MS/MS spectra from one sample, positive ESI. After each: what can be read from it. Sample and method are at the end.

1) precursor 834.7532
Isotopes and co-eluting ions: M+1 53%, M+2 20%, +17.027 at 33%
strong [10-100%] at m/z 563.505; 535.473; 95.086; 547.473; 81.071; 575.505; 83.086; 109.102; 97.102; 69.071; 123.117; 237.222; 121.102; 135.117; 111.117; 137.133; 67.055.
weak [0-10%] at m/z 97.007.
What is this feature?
Lipid: TG 49:2 (C52H96O6, [M+NH4]+). Sum composition; the individual chains are not resolved. Eluted at 1164 s. Collision energy 27.5.
Assigned peaks: m/z 575.505 C37H67O4+; m/z 563.505 C36H67O4+; m/z 547.473 C35H63O4+; m/z 535.473 C34H63O4+; m/z 237.222 C16H29O+; m/z 137.133 C10H17+; m/z 135.117 C10H15+; m/z 123.117 C9H15+; m/z 121.102 C9H13+; m/z 111.117 C8H15+; m/z 109.102 C8H13+; m/z 97.102 C7H13+; m/z 95.086 C7H11+; m/z 83.086 C6H11+; m/z 81.071 C6H9+; m/z 69.071 C5H9+; m/z 67.055 C5H7+

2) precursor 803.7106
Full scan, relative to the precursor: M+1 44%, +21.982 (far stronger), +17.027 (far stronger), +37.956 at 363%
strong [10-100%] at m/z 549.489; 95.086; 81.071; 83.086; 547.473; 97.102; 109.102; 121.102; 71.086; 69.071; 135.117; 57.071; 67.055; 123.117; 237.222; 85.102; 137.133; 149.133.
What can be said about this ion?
C51H95O6+; most likely C51H94O6 as [M+H]+. No structure assigned. Class: Glycerolipids. Confidence 0.96. Eluted at 1165 s. Collision energy 27.5.
Assigned peaks: m/z 549.489 C35H65O4+; m/z 547.473 C35H63O4+; m/z 237.222 C16H29O+; m/z 149.133 C11H17+; m/z 137.133 C10H17+; m/z 135.117 C10H15+; m/z 123.117 C9H15+; m/z 121.102 C9H13+; m/z 109.102 C8H13+; m/z 97.102 C7H13+; m/z 95.086 C7H11+; m/z 85.102 C6H13+; m/z 83.086 C6H11+; m/z 81.071 C6H9+; m/z 71.086 C5H11+; m/z 69.071 C5H9+; m/z 67.055 C5H7+; m/z 57.071 C4H9+

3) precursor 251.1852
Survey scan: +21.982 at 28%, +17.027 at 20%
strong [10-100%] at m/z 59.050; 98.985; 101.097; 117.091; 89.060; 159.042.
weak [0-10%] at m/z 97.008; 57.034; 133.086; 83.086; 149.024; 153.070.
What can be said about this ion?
C12H27O5+; most likely C12H26O5 as [M+H]+. No structure assigned. Class: Organooxygen compounds. Confidence 0.98. Eluted at 1165 s. Collision energy 27.5.
Assigned peaks: m/z 133.086 C6H13O3+; m/z 117.091 C6H13O2+; m/z 101.097 C6H13O+; m/z 89.060 C4H9O2+; m/z 83.086 C6H11+; m/z 59.050 C3H7O+; m/z 57.034 C3H5O+
Ranked candidates for C12H26O5 [M+H]+: Tetrapropylene glycol, CC(O)COC(C)COC(C)COC(C)CO 0.31; 1-[2-[2-(2-hydroxypropoxy)propoxy]propoxy]propan-2-ol, CC(O)COCC(C)OCC(C)OCC(C)O 0.06; 3-[3-[3-(3-hydroxypropoxy)propoxy]propoxy]propan-1-ol, OCCCOCCCOCCCOCCCO 0.05; CC(O)COC(C)COCC(C)OCC(C)O 0.03; not listed 0.55

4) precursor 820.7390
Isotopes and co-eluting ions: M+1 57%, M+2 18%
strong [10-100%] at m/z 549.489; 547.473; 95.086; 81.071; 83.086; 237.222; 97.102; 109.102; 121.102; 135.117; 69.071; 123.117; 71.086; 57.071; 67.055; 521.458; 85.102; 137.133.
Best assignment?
Lipid: TG 48:2 (C51H94O6, [M+NH4]+). Sum composition; the individual chains are not resolved. Eluted at 1166 s. Collision energy 27.5.
Assigned peaks: m/z 549.489 C35H65O4+; m/z 547.473 C35H63O4+; m/z 521.458 C33H61O4+; m/z 237.222 C16H29O+; m/z 137.133 C10H17+; m/z 135.117 C10H15+; m/z 123.117 C9H15+; m/z 121.102 C9H13+; m/z 109.102 C8H13+; m/z 97.102 C7H13+; m/z 95.086 C7H11+; m/z 85.102 C6H13+; m/z 83.086 C6H11+; m/z 81.071 C6H9+; m/z 71.086 C5H11+; m/z 69.071 C5H9+; m/z 67.055 C5H7+; m/z 57.071 C4H9+

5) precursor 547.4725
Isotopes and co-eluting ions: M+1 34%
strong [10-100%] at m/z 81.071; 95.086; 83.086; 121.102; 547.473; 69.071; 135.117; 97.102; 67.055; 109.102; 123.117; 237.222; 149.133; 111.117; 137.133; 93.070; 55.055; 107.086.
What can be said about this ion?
The ion is C35H63O4+. Class: Glycerolipids. Confidence 0.99. Eluted at 1168 s. Collision energy 27.5.
Assigned peaks: m/z 547.473 precursor; m/z 237.222 C16H29O+; m/z 149.133 C11H17+; m/z 137.133 C10H17+; m/z 135.117 C10H15+; m/z 123.117 C9H15+; m/z 121.102 C9H13+; m/z 111.117 C8H15+; m/z 109.102 C8H13+; m/z 107.086 C8H11+; m/z 97.102 C7H13+; m/z 95.086 C7H11+; m/z 93.070 C7H9+; m/z 83.086 C6H11+; m/z 81.071 C6H9+; m/z 69.071 C5H9+; m/z 67.055 C5H7+; m/z 55.055 C4H7+

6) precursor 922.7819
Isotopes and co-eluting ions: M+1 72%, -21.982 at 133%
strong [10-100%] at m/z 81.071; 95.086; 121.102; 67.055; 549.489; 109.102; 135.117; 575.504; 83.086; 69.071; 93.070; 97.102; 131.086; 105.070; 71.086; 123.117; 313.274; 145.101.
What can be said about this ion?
Tentative composition C59H104NO6+. Eluted at 1170 s. Collision energy 27.5.
Assigned peaks: m/z 575.504 C37H67O4+; m/z 549.489 C35H65O4+; m/z 313.274 C19H37O3+; m/z 145.101 C11H13+; m/z 135.117 C10H15+; m/z 131.086 C10H11+; m/z 123.117 C9H15+; m/z 121.102 C9H13+; m/z 109.102 C8H13+; m/z 105.070 C8H9+; m/z 97.102 C7H13+; m/z 95.086 C7H11+; m/z 93.070 C7H9+; m/z 83.086 C6H11+; m/z 81.071 C6H9+; m/z 71.086 C5H11+; m/z 69.071 C5H9+; m/z 67.055 C5H7+

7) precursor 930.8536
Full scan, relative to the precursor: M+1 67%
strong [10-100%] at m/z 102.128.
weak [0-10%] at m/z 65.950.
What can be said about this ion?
No annotation. Eluted at 1171 s. Collision energy 27.5.

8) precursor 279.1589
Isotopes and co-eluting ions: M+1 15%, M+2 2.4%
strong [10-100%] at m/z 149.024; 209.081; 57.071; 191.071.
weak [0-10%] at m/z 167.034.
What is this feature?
C16H23O4+; most likely C16H22O4 as [M+H]+. No structure assigned. Class: Benzene and substituted derivatives. Confidence 0.96. Eluted at 1172 s. Collision energy 27.5.
Assigned peaks: m/z 209.081 C11H13O4+ (C5H10 lost); m/z 191.071 C11H11O3+ (C5H12O lost); m/z 167.034 C8H7O4+; m/z 149.024 C8H5O3+; m/z 57.071 C4H9+
Ranked candidates for C16H22O4 [M+H]+: 2-O-pentan-2-yl 1-O-propyl benzene-1,2-dicarboxylate, CCCOC(=O)c1ccccc1C(=O)OC(C)CCC 0.06; Dibutyl phthalate, CCCCOC(=O)c1ccccc1C(=O)OCCCC 0.04; Diisobutyl phthalate, CC(C)COC(=O)c1ccccc1C(=O)OCC(C)C 0.03; not listed 0.87

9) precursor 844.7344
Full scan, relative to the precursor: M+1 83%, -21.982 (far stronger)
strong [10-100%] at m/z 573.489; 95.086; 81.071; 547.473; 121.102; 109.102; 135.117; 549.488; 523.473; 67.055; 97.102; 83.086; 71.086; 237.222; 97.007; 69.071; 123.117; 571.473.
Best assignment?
C53H98NO6+; most likely C53H94O6 as [M+NH4]+. No structure assigned. Class: Glycerolipids. Confidence 0.96. Eluted at 1173 s. Collision energy 27.5.
Assigned peaks: m/z 573.489 C37H65O4+; m/z 571.473 C37H63O4+; m/z 549.488 C35H65O4+; m/z 547.473 C35H63O4+; m/z 523.473 C33H63O4+; m/z 237.222 C16H29O+; m/z 135.117 C10H15+; m/z 123.117 C9H15+; m/z 121.102 C9H13+; m/z 109.102 C8H13+; m/z 97.102 C7H13+; m/z 95.086 C7H11+; m/z 83.086 C6H11+; m/z 81.071 C6H9+; m/z 71.086 C5H11+; m/z 69.071 C5H9+; m/z 67.055 C5H7+

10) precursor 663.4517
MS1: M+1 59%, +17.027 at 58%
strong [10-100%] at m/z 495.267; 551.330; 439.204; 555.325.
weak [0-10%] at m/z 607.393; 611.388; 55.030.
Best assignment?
[M+H]+ of Tris(2,4-di-tert-butylphenyl)phosphate (C42H63O4P); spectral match. CC(C)(C)c1ccc(OP(=O)(Oc2ccc(C(C)(C)C)cc2C(C)(C)C)Oc2ccc(C(C)(C)C)cc2C(C)(C)C)c(C(C)(C)C)c1. Class: Organic acids and derivatives > Organic phosphoric acids and derivatives. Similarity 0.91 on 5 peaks. Eluted at 1174 s. Collision energy 27.5.
Assigned peaks: m/z 607.393 C38H56O4P+ (C4H8 lost); m/z 551.330 C34H48O4P+; m/z 495.267 C30H40O4P+; m/z 439.204 C26H32O4P+

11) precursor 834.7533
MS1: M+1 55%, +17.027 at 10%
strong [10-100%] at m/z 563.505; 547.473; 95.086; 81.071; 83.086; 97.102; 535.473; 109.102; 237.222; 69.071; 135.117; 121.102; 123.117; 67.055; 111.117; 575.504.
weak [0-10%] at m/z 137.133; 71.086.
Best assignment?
Lipid: TG 49:2 (C52H96O6, [M+NH4]+). Only the total of carbons and double bonds is known. Eluted at 1175 s. Collision energy 27.5.
Assigned peaks: m/z 575.504 C37H67O4+; m/z 563.505 C36H67O4+; m/z 547.473 C35H63O4+; m/z 535.473 C34H63O4+; m/z 237.222 C16H29O+; m/z 137.133 C10H17+; m/z 135.117 C10H15+; m/z 123.117 C9H15+; m/z 121.102 C9H13+; m/z 111.117 C8H15+; m/z 109.102 C8H13+; m/z 97.102 C7H13+; m/z 95.086 C7H11+; m/z 83.086 C6H11+; m/z 81.071 C6H9+; m/z 71.086 C5H11+; m/z 69.071 C5H9+; m/z 67.055 C5H7+

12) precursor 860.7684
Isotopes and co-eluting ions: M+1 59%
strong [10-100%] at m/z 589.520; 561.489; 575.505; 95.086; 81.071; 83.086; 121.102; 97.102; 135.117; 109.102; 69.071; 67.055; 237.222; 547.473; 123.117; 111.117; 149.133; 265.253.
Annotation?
Lipid: TG 51:3 (C54H98O6, [M+NH4]+). Eluted at 1175 s. Collision energy 27.5.
Assigned peaks: m/z 589.520 C38H69O4+; m/z 575.505 C37H67O4+; m/z 561.489 C36H65O4+; m/z 547.473 C35H63O4+; m/z 265.253 C18H33O+; m/z 237.222 C16H29O+; m/z 149.133 C11H17+; m/z 135.117 C10H15+; m/z 123.117 C9H15+; m/z 121.102 C9H13+; m/z 111.117 C8H15+; m/z 109.102 C8H13+; m/z 97.102 C7H13+; m/z 95.086 C7H11+; m/z 83.086 C6H11+; m/z 81.071 C6H9+; m/z 69.071 C5H9+; m/z 67.055 C5H7+

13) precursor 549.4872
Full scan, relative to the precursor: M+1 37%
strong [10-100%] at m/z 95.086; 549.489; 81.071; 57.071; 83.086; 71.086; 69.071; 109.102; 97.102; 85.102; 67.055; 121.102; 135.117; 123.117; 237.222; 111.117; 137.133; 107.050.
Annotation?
The ion is C35H65O4+. Class: Glycerolipids. Confidence 1.00. Eluted at 1175 s. Collision energy 27.5.
Assigned peaks: m/z 549.489 precursor; m/z 237.222 C16H29O+; m/z 137.133 C10H17+; m/z 135.117 C10H15+; m/z 123.117 C9H15+; m/z 121.102 C9H13+; m/z 111.117 C8H15+; m/z 109.102 C8H13+; m/z 107.050 C7H7O+; m/z 97.102 C7H13+; m/z 95.086 C7H11+; m/z 85.102 C6H13+; m/z 83.086 C6H11+; m/z 81.071 C6H9+; m/z 71.086 C5H11+; m/z 69.071 C5H9+; m/z 67.055 C5H7+; m/z 57.071 C4H9+

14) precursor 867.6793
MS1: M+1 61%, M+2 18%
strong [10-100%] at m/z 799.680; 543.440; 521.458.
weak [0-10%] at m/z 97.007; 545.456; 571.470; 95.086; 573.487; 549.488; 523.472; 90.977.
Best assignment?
No annotation. Eluted at 1176 s. Collision energy 27.5.

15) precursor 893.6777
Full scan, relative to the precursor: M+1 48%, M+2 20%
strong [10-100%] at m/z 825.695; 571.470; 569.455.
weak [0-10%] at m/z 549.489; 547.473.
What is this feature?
Unknown. Eluted at 1176 s. Collision energy 27.5.

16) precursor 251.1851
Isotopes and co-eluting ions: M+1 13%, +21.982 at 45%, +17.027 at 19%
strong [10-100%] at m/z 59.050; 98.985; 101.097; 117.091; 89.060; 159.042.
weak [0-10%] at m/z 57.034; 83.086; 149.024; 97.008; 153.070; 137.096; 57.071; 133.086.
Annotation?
C12H27O5+; most likely C12H26O5 as [M+H]+. No structure assigned. Class: Organooxygen compounds. Confidence 0.98. Eluted at 1177 s. Collision energy 27.5.
Assigned peaks: m/z 137.096 C9H13O+; m/z 133.086 C6H13O3+; m/z 117.091 C6H13O2+; m/z 101.097 C6H13O+; m/z 89.060 C4H9O2+; m/z 83.086 C6H11+; m/z 59.050 C3H7O+; m/z 57.071 C4H9+; m/z 57.034 C3H5O+
Ranked candidates for C12H26O5 [M+H]+: Tetrapropylene glycol, CC(O)COC(C)COC(C)COC(C)CO 0.31; 1-[2-[2-(2-hydroxypropoxy)propoxy]propoxy]propan-2-ol, CC(O)COCC(C)OCC(C)OCC(C)O 0.06; 3-[3-[3-(3-hydroxypropoxy)propoxy]propoxy]propan-1-ol, OCCCOCCCOCCCOCCCO 0.05; CC(O)COC(C)COCC(C)OCC(C)O 0.03; not listed 0.55

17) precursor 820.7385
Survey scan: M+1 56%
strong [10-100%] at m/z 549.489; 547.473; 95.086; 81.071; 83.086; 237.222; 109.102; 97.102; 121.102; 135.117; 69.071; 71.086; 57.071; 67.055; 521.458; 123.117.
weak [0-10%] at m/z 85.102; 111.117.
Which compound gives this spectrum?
[M+NH4]+ of TG 48:2, C51H94O6 (rule-based lipid annotation). Eluted at 1177 s. Collision energy 27.5.
Assigned peaks: m/z 549.489 C35H65O4+; m/z 547.473 C35H63O4+; m/z 521.458 C33H61O4+; m/z 237.222 C16H29O+; m/z 135.117 C10H15+; m/z 123.117 C9H15+; m/z 121.102 C9H13+; m/z 111.117 C8H15+; m/z 109.102 C8H13+; m/z 97.102 C7H13+; m/z 95.086 C7H11+; m/z 85.102 C6H13+; m/z 83.086 C6H11+; m/z 81.071 C6H9+; m/z 71.086 C5H11+; m/z 69.071 C5H9+; m/z 67.055 C5H7+; m/z 57.071 C4H9+

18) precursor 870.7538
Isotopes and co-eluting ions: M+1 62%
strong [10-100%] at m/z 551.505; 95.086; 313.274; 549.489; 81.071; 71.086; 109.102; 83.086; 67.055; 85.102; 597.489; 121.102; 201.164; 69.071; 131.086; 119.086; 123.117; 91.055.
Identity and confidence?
Lipid: TG 52:5 (C55H96O6, [M+NH4]+). Eluted at 1178 s. Collision energy 27.5.
Assigned peaks: m/z 597.489 C39H65O4+; m/z 551.505 C35H67O4+; m/z 549.489 C35H65O4+; m/z 313.274 C19H37O3+; m/z 201.164 C15H21+; m/z 131.086 C10H11+; m/z 123.117 C9H15+; m/z 121.102 C9H13+; m/z 119.086 C9H11+; m/z 109.102 C8H13+; m/z 95.086 C7H11+; m/z 91.055 C7H7+; m/z 85.102 C6H13+; m/z 83.086 C6H11+; m/z 81.071 C6H9+; m/z 71.086 C5H11+; m/z 69.071 C5H9+; m/z 67.055 C5H7+

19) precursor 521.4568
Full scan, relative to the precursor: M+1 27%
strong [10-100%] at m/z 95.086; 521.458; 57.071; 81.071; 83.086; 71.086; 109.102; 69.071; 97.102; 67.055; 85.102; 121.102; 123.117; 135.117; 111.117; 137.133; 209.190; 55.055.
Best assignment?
The ion is C33H61O4+. Class: Glycerolipids. Confidence 0.99. Eluted at 1179 s. Collision energy 27.5.
Assigned peaks: m/z 521.458 precursor; m/z 209.190 C14H25O+; m/z 137.133 C10H17+; m/z 135.117 C10H15+; m/z 123.117 C9H15+; m/z 121.102 C9H13+; m/z 111.117 C8H15+; m/z 109.102 C8H13+; m/z 97.102 C7H13+; m/z 95.086 C7H11+; m/z 85.102 C6H13+; m/z 83.086 C6H11+; m/z 81.071 C6H9+; m/z 71.086 C5H11+; m/z 69.071 C5H9+; m/z 67.055 C5H7+; m/z 57.071 C4H9+; m/z 55.055 C4H7+

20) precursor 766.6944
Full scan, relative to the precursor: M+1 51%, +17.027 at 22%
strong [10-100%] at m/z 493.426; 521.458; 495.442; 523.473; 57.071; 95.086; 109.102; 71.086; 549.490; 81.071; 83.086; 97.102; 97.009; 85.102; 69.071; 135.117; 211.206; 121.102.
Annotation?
The ion is C47H92NO6+. Class: Glycerolipids. Confidence 1.00. Eluted at 1182 s. Collision energy 27.5.
Assigned peaks: m/z 549.490 C35H65O4+; m/z 523.473 C33H63O4+; m/z 521.458 C33H61O4+; m/z 495.442 C31H59O4+; m/z 493.426 C31H57O4+; m/z 211.206 C14H27O+; m/z 135.117 C10H15+; m/z 121.102 C9H13+; m/z 109.102 C8H13+; m/z 97.102 C7H13+; m/z 95.086 C7H11+; m/z 85.102 C6H13+; m/z 83.086 C6H11+; m/z 81.071 C6H9+; m/z 71.086 C5H11+; m/z 69.071 C5H9+; m/z 57.071 C4H9+

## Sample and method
Source: Homo sapiens
Acquired on: Thermo Q Exactive Orbitrap
Study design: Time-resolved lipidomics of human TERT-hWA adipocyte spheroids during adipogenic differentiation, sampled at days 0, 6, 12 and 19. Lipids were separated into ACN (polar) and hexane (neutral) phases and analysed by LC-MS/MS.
Time: day 12
Treatment: adipogenic differentiation cocktail
Material: Adipocyte spheroids
Extract: hexane phase
Strain: TERT-hWA
Method: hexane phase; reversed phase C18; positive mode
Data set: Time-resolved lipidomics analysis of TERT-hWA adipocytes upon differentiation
